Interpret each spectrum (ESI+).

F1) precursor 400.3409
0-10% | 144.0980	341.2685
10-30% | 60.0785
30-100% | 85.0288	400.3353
Composition C23H46NO4+; not identified further. Class: Fatty Acyls. Estimated probability 1.00. Eluted at 2.0 min.
Peak formulas, by exact mass: 85.0288: C4H5O2+; 341.2685: C20H37O4+ (loss of C3H9N)

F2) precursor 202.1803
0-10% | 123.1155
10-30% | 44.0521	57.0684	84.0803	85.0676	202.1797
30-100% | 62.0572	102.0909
C11H23NO2, seen as [M+H]+. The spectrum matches 4-Hydroxy-1-(2-hydroxyethyl)-2,2,6,6-tetramethylpiperidine, CC1(C)CC(O)CC(C)(C)N1CCO (MSI level 2). Eluted at 1.9 min.
Peak formulas, by exact mass: 57.0684: C4H9+; 84.0803: C5H10N+ tetrahydropyridinium (piperidine type); 102.0909: C5H12NO+; 123.1155: C9H15+ (loss of C2H9NO2); 202.1797: C11H24NO2+ (precursor)

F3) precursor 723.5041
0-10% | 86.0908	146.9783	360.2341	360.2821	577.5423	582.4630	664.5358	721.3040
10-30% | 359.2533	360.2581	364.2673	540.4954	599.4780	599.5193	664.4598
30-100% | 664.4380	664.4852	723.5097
Unassigned. Eluted at 1.8 min.

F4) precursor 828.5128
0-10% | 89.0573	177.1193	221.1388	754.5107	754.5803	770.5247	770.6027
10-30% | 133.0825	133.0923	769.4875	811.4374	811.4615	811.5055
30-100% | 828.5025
Unassigned. Eluted at 2.6 min.

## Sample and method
Organism: Homo sapiens
Acquired on: ABI Sciex 6600 TripleTOF
Material: Cultured cells
Strain: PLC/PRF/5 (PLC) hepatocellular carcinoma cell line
Genotype: wild type
Run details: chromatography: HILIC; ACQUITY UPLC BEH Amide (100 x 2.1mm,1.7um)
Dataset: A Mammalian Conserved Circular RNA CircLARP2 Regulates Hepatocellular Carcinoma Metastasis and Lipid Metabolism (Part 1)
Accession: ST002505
